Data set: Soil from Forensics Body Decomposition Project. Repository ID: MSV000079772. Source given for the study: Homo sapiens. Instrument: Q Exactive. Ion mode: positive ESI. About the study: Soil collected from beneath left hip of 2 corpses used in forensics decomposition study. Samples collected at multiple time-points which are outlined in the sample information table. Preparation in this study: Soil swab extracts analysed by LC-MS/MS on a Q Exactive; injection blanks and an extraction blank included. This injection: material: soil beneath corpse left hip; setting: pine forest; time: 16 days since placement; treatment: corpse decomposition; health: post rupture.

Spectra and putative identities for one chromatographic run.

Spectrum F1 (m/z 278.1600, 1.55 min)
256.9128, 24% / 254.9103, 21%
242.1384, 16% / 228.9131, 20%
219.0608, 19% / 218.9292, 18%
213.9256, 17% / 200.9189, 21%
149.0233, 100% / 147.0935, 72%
No annotation.

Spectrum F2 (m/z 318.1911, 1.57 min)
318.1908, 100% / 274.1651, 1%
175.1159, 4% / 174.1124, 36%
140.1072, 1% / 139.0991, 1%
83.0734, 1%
C15H28NO6+; most likely C15H27NO6 as [M+H]+. No structure assigned. Likely class: Pyrrolizidines.
Structure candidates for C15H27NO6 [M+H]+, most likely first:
  CC(C)C(O)(C(=O)OCC1CC[N+]2([O-])CCC(O)C12)C(C)O (0.28)
  CC(C)C(O)(C(=O)OC1CC[N+]2([O-])CCC(CO)C12)C(C)O (0.20)
  none of these (0.52)
Peak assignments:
  140.1072: C8H14NO+
  174.1124: C8H16NO3+
  318.1908: precursor

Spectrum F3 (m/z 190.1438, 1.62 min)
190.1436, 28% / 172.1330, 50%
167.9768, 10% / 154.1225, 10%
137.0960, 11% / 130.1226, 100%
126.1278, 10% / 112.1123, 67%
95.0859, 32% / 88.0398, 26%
C9H20NO3+; most likely C9H19NO3 as [M+H]+. No structure assigned. Likely class: Carboxylic acids and derivatives.
Structure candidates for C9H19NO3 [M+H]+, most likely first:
  CCCCCC(O)C(N)CC(=O)O (in silico) (0.13)
  none of these (0.87)
Peak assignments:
  88.0398: C3H6NO2+
  95.0859: C7H11+ (C2H9NO3 lost)
  112.1123: C7H14N+ (C2H6O3 lost)
  126.1278: C8H16N+ (CH2O2 + H2O lost)
  130.1226: C7H16NO+ (C2H4O2 lost)
  137.0960: C9H13O+ (2 H2O + NH3 lost)
  154.1225: C9H16NO+ (2 H2O lost)
  172.1330: C9H18NO2+ (H2O lost)
  190.1436: precursor

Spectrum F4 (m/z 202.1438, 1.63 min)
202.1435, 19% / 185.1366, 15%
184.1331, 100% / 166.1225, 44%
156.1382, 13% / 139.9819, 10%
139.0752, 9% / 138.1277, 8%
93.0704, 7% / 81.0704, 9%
C10H20NO3+; most likely C10H19NO3 as [M+H]+. No structure assigned.
Structure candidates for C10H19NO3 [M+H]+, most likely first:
  10-amino-9-oxodecanoic acid, NCC(=O)CCCCCCCC(=O)O (0.10)
  none of these (0.90)
Peak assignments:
  81.0704: C6H9+
  93.0704: C7H9+
  138.1277: C9H16N+ (CH2O2 + H2O lost)
  139.0752: C8H11O2+ (C2H9NO lost)
  156.1382: C9H18NO+ (CH2O2 lost)
  166.1225: C10H16NO+ (2 H2O lost)
  184.1331: C10H18NO2+ (H2O lost)
  202.1435: precursor

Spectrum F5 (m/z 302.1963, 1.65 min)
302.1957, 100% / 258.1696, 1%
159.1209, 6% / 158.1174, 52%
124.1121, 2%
C15H27NO5, seen as [M+H]+. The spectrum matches Trachelanthine, C1CC[N+]2([O-])CCC(COC(=O)C(O)(C(C)C)C(C)O)C12 (MSI level 2).
Peak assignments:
  124.1121: C8H14N+
  158.1174: C8H16NO2+
  258.1696: C13H24NO4+ (C2H4O lost)
  302.1957: precursor

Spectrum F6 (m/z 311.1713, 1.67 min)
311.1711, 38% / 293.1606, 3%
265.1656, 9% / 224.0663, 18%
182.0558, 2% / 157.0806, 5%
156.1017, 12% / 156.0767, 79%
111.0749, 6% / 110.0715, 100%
Level 3: related to the [M+H]+ ion of a known compound, CCCCC(=O)NC(Cc1c[nH]cn1)C(=O)O, with +C3H5NO (+71.0371 Da). So [M+H]+ of C14H22N4O4. The scaffold is a hypothesis.
Peak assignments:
  110.0715: C5H8N3+
  156.0767: C6H10N3O2+
  156.1017: C8H14NO2+
  265.1656: C13H21N4O2+ (CH2O2 lost)
  293.1606: C14H21N4O3+ (H2O lost)
  311.1711: precursor

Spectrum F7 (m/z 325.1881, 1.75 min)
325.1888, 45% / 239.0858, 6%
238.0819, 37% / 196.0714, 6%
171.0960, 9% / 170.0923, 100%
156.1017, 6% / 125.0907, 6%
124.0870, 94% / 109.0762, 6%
C15H25N4O4+; most likely C15H24N4O4 as [M+H]+. No structure assigned. Likely class: Carboxylic acids and derivatives.
Peak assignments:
  109.0762: C6H9N2+
  124.0870: C6H10N3+
  156.1017: C8H14NO2+
  170.0923: C7H12N3O2+
  196.0714: C8H10N3O3+
  238.0819: C10H12N3O4+ (C5H13N lost)
  325.1888: precursor

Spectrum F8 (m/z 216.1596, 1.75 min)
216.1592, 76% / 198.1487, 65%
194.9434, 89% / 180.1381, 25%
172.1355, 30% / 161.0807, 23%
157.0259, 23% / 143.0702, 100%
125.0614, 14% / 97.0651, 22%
Ion formula C11H22NO3+; adduct and structure open.
Peak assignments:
  97.0651: C6H9O+
  143.0702: C7H11O3+ (C4H11N lost)
  180.1381: C11H18NO+ (2 H2O lost)
  198.1487: C11H20NO2+ (H2O lost)
  216.1592: precursor

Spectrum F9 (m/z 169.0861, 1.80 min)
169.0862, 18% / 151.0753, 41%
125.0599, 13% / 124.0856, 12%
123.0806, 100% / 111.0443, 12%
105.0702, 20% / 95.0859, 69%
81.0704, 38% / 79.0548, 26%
Ion formula C9H13O3+; adduct and structure open. Possibly formed in the source.
Peak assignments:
  79.0548: C6H7+ (C3H6O3 lost)
  81.0704: C6H9+ (C3H4O3 lost)
  95.0859: C7H11+ (C2H2O3 lost)
  105.0702: C8H9+ (CH2O2 + H2O lost)
  111.0443: C6H7O2+ (C3H6O lost)
  123.0806: C8H11O+ (CH2O2 lost)
  125.0599: C7H9O2+ (C2H4O lost)
  151.0753: C9H11O2+ (H2O lost)
  169.0862: precursor

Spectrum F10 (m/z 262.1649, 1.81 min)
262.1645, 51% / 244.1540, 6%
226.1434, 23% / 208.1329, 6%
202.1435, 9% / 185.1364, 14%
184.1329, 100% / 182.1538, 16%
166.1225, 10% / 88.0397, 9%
C12H24NO5+; most likely C12H23NO5 as [M+H]+. No structure assigned.
Peak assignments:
  88.0397: C3H6NO2+
  166.1225: C10H16NO+ (C2H8O4 lost)
  182.1538: C11H20NO+ (CH4O4 lost)
  184.1329: C10H18NO2+ (C2H6O3 lost)
  202.1435: C10H20NO3+ (C2H4O2 lost)
  208.1329: C12H18NO2+ (3 H2O lost)
  226.1434: C12H20NO3+ (2 H2O lost)
  244.1540: C12H22NO4+ (H2O lost)
  262.1645: precursor

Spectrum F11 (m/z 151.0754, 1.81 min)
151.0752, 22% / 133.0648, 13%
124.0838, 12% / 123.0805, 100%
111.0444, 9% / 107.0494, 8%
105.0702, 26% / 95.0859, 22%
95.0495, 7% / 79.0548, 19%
Ion formula C9H11O2+; adduct and structure open. Possibly an in-source product of F9.
Peak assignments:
  79.0548: C6H7+ (C3H4O2 lost)
  95.0495: C6H7O+ (C3H4O lost)
  95.0859: C7H11+ (C2O2 lost)
  105.0702: C8H9+ (CH2O2 lost)
  107.0494: C7H7O+ (C2H4O lost)
  111.0444: C6H7O2+ (C3H4 lost)
  123.0805: C8H11O+ (CO lost)
  133.0648: C9H9O+ (H2O lost)
  151.0752: precursor

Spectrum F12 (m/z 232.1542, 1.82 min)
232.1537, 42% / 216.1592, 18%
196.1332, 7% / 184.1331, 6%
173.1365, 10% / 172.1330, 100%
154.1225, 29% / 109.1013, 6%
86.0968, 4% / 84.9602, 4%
Ion formula C11H22NO4+; adduct and structure open.
Peak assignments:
  109.1013: C8H13+
  154.1225: C9H16NO+ (C2H6O3 lost)
  172.1330: C9H18NO2+ (C2H4O2 lost)
  184.1331: C10H18NO2+ (CH4O2 lost)
  196.1332: C11H18NO2+ (2 H2O lost)
  232.1537: precursor

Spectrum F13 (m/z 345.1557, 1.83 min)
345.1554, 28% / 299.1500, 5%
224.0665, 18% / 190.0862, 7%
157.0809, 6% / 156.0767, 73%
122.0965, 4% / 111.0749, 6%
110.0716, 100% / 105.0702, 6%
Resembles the [M+H]+ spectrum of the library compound (O=C(CCc1ccccc1)NC(Cc1cnc[nH]1)C(=O)O, m/z 288.1343); the precursor differs by +C2H3NO. Ion C17H21N4O4+, neutral C17H20N4O4. Treat the relationship as a lead only.
Peak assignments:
  105.0702: C8H9+
  110.0716: C5H8N3+
  156.0767: C6H10N3O2+
  299.1500: C16H19N4O2+ (CH2O2 lost)
  345.1554: precursor

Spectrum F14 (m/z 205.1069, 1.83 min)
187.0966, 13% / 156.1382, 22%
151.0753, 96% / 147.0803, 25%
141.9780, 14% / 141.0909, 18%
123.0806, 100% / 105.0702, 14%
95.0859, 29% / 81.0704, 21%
C9H17O5+; most likely C9H16O5 as [M+H]+. No structure assigned.
Structure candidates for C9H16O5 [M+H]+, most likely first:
  4-hydroxynonanedioic acid, O=C(O)CCCCC(O)CCC(=O)O (0.15)
  3-hydroxynonanedioic acid, O=C(O)CCCCCC(O)CC(=O)O (in silico) (0.08)
  2-hydroxynonanedioic acid, O=C(O)CCCCCCC(O)C(=O)O (0.07)
  none of these (0.70)
Peak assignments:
  81.0704: C6H9+
  95.0859: C7H11+
  105.0702: C8H9+
  123.0806: C8H11O+ (CH6O4 lost)
  141.0909: C8H13O2+ (CH2O2 + H2O lost)
  151.0753: C9H11O2+ (3 H2O lost)
  187.0966: C9H15O4+ (H2O lost)

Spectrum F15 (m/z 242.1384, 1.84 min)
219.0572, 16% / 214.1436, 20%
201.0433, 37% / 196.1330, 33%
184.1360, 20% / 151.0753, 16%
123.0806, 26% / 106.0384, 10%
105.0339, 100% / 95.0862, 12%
Ion formula C12H20NO4+; adduct and structure open.
Peak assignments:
  95.0862: C7H11+
  105.0339: C7H5O+
  123.0806: C8H11O+
  151.0753: C9H11O2+ (C3H9NO2 lost)
  196.1330: C11H18NO2+ (CH2O2 lost)
  214.1436: C11H20NO3+ (CO lost)

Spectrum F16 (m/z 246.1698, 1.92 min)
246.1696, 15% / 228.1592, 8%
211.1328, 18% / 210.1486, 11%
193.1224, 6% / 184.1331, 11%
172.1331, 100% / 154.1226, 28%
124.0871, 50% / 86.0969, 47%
Ion formula C12H24NO4+; adduct and structure open.
Peak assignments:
  86.0969: C5H12N+
  154.1226: C9H16NO+ (C3H8O3 lost)
  172.1331: C9H18NO2+ (C3H6O2 lost)
  184.1331: C10H18NO2+ (C2H6O2 lost)
  193.1224: C12H17O2+ (2 H2O + NH3 lost)
  210.1486: C12H20NO2+ (2 H2O lost)
  211.1328: C12H19O3+ (H2O + NH3 lost)
  228.1592: C12H22NO3+ (H2O lost)
  246.1696: precursor

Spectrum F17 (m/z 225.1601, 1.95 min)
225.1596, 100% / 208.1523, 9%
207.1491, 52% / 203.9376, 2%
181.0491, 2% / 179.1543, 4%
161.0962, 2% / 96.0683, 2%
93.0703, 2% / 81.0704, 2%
C12H21N2O2+; most likely C12H20N2O2 as [M+H]+. No structure assigned.
Structure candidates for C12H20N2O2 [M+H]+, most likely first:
  8-(1-methylimidazol-2-yl)octanoic acid, Cn1ccnc1CCCCCCCC(=O)O (0.15)
  none of these (0.85)
Peak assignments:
  179.1543: C11H19N2+ (CH2O2 lost)
  207.1491: C12H19N2O+ (H2O lost)
  225.1596: precursor

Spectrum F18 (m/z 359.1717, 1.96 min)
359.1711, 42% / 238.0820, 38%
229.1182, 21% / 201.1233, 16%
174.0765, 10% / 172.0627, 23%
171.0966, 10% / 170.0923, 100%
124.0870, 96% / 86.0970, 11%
C18H23N4O4+; most likely C18H22N4O4 as [M+H]+. No structure assigned.
Peak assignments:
  86.0970: C5H12N+
  124.0870: C6H10N3+
  170.0923: C7H12N3O2+
  172.0627: C10H8N2O+•
  174.0765: C7H12NO4+
  201.1233: C9H17N2O3+
  229.1182: C10H17N2O4+
  238.0820: C10H12N3O4+
  359.1711: precursor

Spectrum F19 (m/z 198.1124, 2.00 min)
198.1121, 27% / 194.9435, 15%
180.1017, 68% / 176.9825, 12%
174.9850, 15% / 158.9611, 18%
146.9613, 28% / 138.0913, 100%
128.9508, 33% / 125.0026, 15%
Ion formula C10H16NO3+; adduct and structure open.
Structure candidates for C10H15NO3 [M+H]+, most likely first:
  Mutanocyclin, CC(=O)C1=C(O)C(CC(C)C)NC1=O (0.14)
  4-acetyl-2-butyl-3-hydroxy-1,2-dihydropyrrol-5-one, CCCCC1NC(=O)C(C(C)=O)=C1O (0.12)
  none of these (0.74)
Peak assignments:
  138.0913: C8H12NO+ (C2H4O2 lost)
  180.1017: C10H14NO2+ (H2O lost)
  198.1121: precursor

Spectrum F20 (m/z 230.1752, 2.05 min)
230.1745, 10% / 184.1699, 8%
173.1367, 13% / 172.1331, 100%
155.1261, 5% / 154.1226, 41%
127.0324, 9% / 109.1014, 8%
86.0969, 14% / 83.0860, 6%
C12H24NO3+; most likely C12H23NO3 as [M+H]+. No structure assigned.
Peak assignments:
  83.0860: C6H11+
  86.0969: C5H12N+
  109.1014: C8H13+
  154.1226: C9H16NO+ (C3H8O2 lost)
  172.1331: C9H18NO2+ (C3H6O lost)
  184.1699: C11H22NO+ (CH2O2 lost)
  230.1745: precursor

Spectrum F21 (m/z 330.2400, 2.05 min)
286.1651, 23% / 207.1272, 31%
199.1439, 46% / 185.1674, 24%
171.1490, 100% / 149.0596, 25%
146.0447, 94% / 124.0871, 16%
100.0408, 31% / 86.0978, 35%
C16H32N3O4+; most likely C16H31N3O4 as [M+H]+. No structure assigned.
Structure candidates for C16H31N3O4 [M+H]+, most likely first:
  Val-Val-Ile, CCC(C)C(NC(=O)C(NC(=O)C(N)C(C)C)C(C)C)C(=O)O (0.06)
  Val-Val-Leu, CC(C)CC(NC(=O)C(NC(=O)C(N)C(C)C)C(C)C)C(=O)O (0.04)
  none of these (0.90)
Peak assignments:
  124.0871: C6H10N3+
  146.0447: C5H8NO4+
  149.0596: C9H9O2+
  171.1490: C9H19N2O+
  199.1439: C10H19N2O2+

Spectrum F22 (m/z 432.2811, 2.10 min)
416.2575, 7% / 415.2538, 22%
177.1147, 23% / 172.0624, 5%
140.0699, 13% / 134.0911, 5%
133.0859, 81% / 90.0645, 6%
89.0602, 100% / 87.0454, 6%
Ion formula C18H42NO10+; adduct and structure open. Likely class: Organooxygen compounds.
Peak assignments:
  89.0602: C4H9O2+
  177.1147: C11H15NO+•
  415.2538: C18H39O10+ (NH3 lost)

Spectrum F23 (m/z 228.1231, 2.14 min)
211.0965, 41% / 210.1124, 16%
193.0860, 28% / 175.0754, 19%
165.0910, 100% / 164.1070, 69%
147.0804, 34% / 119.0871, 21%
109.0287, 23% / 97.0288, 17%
Ion formula C11H18NO4+; adduct and structure open.
Peak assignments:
  97.0288: C5H5O2+
  109.0287: C6H5O2+
  147.0804: C10H11O+ (CH7NO3 lost)
  164.1070: C10H14NO+ (CH2O2 + H2O lost)
  165.0910: C10H13O2+ (CH5NO2 lost)
  175.0754: C11H11O2+ (2 H2O + NH3 lost)
  193.0860: C11H13O3+ (H2O + NH3 lost)
  210.1124: C11H16NO3+ (H2O lost)
  211.0965: C11H15O4+ (NH3 lost)

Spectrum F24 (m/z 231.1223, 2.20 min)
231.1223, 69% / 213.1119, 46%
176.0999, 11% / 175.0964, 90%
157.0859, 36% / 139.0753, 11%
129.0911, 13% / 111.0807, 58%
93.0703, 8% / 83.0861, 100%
Tentative composition C11H19O5+.
Peak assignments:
  83.0861: C6H11+
  93.0703: C7H9+
  111.0807: C7H11O+
  129.0911: C7H13O2+
  139.0753: C8H11O2+ (C3H8O3 lost)
  157.0859: C8H13O3+ (C3H6O2 lost)
  175.0964: C8H15O4+ (C3H4O lost)
  213.1119: C11H17O4+ (H2O lost)
  231.1223: precursor

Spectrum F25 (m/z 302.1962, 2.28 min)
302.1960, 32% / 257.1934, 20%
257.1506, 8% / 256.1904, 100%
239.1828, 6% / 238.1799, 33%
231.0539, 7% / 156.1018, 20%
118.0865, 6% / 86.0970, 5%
C15H28NO5+; most likely C15H27NO5 as [M+H]+. No structure assigned. Likely class: Carboxylic acids and derivatives.
Peak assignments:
  86.0970: C5H12N+
  118.0865: C5H12NO2+
  156.1018: C8H14NO2+
  238.1799: C14H24NO2+ (CH2O2 + H2O lost)
  256.1904: C14H26NO3+ (CH2O2 lost)
  302.1960: precursor

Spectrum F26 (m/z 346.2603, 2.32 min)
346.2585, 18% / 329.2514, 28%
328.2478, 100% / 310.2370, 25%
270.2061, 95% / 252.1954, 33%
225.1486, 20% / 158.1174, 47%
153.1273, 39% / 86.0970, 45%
C18H36NO5+; most likely C18H35NO5 as [M+H]+. No structure assigned.
Structure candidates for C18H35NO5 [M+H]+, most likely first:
  CC1CCCC(C)(O)CCCN(C)C(C)C(O)C(C)(O)COC1=O (0.06)
  CC1CNC(C)C(O)C(C)(O)COC(=O)C(C)CCCC(C)(O)C1 (0.03)
  CCC1OC(=O)C(C)CCCC(C)(O)CCCNC(C)C(O)C1O (0.03)
  none of these (0.88)
Peak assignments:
  86.0970: C5H12N+
  153.1273: C10H17O+
  158.1174: C8H16NO2+
  252.1954: C15H26NO2+ (C3H10O3 lost)
  270.2061: C15H28NO3+ (C3H8O2 lost)
  310.2370: C18H32NO3+ (2 H2O lost)
  328.2478: C18H34NO4+ (H2O lost)
  346.2585: precursor

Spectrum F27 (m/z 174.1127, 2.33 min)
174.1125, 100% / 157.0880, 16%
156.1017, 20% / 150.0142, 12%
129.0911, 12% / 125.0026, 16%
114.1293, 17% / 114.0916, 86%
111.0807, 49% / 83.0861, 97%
Ion formula C8H16NO3+; adduct and structure open.
Peak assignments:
  83.0861: C6H11+ (C2H5NO3 lost)
  111.0807: C7H11O+ (CH5NO2 lost)
  129.0911: C7H13O2+ (CH3NO lost)
  156.1017: C8H14NO2+ (H2O lost)
  174.1125: precursor

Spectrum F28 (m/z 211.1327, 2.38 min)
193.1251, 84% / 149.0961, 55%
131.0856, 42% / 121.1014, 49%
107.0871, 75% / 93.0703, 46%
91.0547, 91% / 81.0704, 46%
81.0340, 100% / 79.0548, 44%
Ion formula C12H19O3+; adduct and structure open.
Peak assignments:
  79.0548: C6H7+
  81.0340: C5H5O+
  81.0704: C6H9+
  91.0547: C7H7+
  93.0703: C7H9+
  131.0856: C10H11+ (C2H8O3 lost)
  149.0961: C10H13O+ (C2H6O2 lost)

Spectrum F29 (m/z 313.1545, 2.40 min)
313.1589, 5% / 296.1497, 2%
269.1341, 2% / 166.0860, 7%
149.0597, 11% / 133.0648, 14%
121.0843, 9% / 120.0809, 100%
[M+H]+ of C18H20N2O3: Phe-Phe, NC(Cc1ccccc1)C(=O)NC(Cc1ccccc1)C(=O)O, or an isomer much like it.
Structure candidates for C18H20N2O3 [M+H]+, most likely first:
  Phe-Phe, NC(Cc1ccccc1)C(=O)NC(Cc1ccccc1)C(=O)O (0.92)
  none of these (0.08)
Peak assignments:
  120.0809: C8H10N+
  133.0648: C9H9O+
  149.0597: C9H9O2+
  166.0860: C9H12NO2+

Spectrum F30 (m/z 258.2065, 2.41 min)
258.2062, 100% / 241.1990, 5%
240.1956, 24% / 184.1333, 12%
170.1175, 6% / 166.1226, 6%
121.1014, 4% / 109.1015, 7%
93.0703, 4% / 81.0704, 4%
Ion formula C14H28NO3+; adduct and structure open.
Peak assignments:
  81.0704: C6H9+
  93.0703: C7H9+
  109.1015: C8H13+
  170.1175: C9H16NO2+ (C5H12O lost)
  184.1333: C10H18NO2+ (C4H10O lost)
  240.1956: C14H26NO2+ (H2O lost)
  258.2062: precursor

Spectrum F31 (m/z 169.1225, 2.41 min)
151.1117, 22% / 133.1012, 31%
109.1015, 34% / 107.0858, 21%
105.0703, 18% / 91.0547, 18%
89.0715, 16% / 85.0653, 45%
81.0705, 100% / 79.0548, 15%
Ion formula C10H17O2+; adduct and structure open.
Peak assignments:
  79.0548: C6H7+ (C4H10O2 lost)
  81.0705: C6H9+ (C4H8O2 lost)
  85.0653: C5H9O+ (C5H8O lost)
  91.0547: C7H7+ (C3H10O2 lost)
  105.0703: C8H9+ (C2H8O2 lost)
  107.0858: C8H11+ (C2H6O2 lost)
  109.1015: C8H13+ (C2H4O2 lost)
  151.1117: C10H15O+ (H2O lost)

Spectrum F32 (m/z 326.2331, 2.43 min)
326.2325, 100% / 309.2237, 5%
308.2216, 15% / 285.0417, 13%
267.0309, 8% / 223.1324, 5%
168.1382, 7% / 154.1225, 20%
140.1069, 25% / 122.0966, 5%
Ion formula C18H32NO4+; adduct and structure open.
Peak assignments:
  122.0966: C8H12N+
  140.1069: C8H14NO+
  154.1225: C9H16NO+
  168.1382: C10H18NO+
  223.1324: C13H19O3+
  308.2216: C18H30NO3+ (H2O lost)
  326.2325: precursor

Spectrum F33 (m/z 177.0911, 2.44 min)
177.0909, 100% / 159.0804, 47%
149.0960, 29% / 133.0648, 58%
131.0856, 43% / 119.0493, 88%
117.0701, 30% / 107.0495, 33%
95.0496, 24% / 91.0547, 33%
Ion formula C11H13O2+; adduct and structure open.
Peak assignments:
  91.0547: C7H7+ (C4H6O2 lost)
  95.0496: C6H7O+ (C5H6O lost)
  107.0495: C7H7O+ (C4H6O lost)
  117.0701: C9H9+ (C2H4O2 lost)
  119.0493: C8H7O+ (C3H6O lost)
  131.0856: C10H11+ (CH2O2 lost)
  133.0648: C9H9O+ (C2H4O lost)
  149.0960: C10H13O+ (CO lost)
  159.0804: C11H11O+ (H2O lost)
  177.0909: precursor

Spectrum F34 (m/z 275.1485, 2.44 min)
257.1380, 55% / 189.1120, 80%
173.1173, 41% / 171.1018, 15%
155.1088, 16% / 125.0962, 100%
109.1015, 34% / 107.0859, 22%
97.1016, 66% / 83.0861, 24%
C13H23O6+; most likely C13H22O6 as [M+H]+. No structure assigned.
Peak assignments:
  83.0861: C6H11+
  97.1016: C7H13+
  107.0859: C8H11+
  109.1015: C8H13+
  125.0962: C8H13O+
  171.1018: C9H15O3+
  173.1173: C9H17O3+
  189.1120: C9H17O4+ (C4H6O2 lost)
  257.1380: C13H21O5+ (H2O lost)

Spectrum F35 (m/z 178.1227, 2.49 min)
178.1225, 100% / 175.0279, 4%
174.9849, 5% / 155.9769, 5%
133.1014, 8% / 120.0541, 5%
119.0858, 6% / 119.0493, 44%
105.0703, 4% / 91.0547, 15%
Ion formula C11H16NO+; adduct and structure open.
Peak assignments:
  91.0547: C7H7+ (C4H9NO lost)
  105.0703: C8H9+ (C3H7NO lost)
  119.0493: C8H7O+ (C3H9N lost)
  119.0858: C9H11+ (C2H5NO lost)
  178.1225: precursor

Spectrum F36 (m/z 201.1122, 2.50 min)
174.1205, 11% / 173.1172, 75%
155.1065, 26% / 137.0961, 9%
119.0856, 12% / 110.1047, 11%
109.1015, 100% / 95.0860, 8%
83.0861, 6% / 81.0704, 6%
Ion formula C10H17O4+; adduct and structure open.
Peak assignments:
  81.0704: C6H9+
  83.0861: C6H11+
  95.0860: C7H11+
  109.1015: C8H13+ (C2H4O4 lost)
  119.0856: C9H11+ (CH6O4 lost)
  137.0961: C9H13O+ (CH2O2 + H2O lost)
  155.1065: C9H15O2+ (CH2O2 lost)
  173.1172: C9H17O3+ (CO lost)

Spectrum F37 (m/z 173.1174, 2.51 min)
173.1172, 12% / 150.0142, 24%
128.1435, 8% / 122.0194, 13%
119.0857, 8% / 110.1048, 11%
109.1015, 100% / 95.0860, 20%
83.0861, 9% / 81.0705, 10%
Ion formula C9H17O3+; adduct and structure open. Possibly formed in the source.
Peak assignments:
  81.0705: C6H9+ (C3H8O3 lost)
  83.0861: C6H11+ (C3H6O3 lost)
  95.0860: C7H11+ (C2H6O3 lost)
  109.1015: C8H13+ (CH2O2 + H2O lost)
  119.0857: C9H11+ (3 H2O lost)
  173.1172: precursor

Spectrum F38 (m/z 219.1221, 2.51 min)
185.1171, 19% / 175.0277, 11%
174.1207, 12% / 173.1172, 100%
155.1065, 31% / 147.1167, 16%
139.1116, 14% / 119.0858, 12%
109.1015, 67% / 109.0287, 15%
C10H19O5+; most likely C10H18O5 as [M+H]+. No structure assigned.
Structure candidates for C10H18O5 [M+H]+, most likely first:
  2-Hydroxydecanedioic acid, O=C(O)CCCCCCCC(O)C(=O)O (0.44)
  none of these (0.56)
Peak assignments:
  109.0287: C6H5O2+
  109.1015: C8H13+
  119.0858: C9H11+
  139.1116: C9H15O+ (CH4O4 lost)
  155.1065: C9H15O2+ (CH2O2 + H2O lost)
  173.1172: C9H17O3+ (CH2O2 lost)
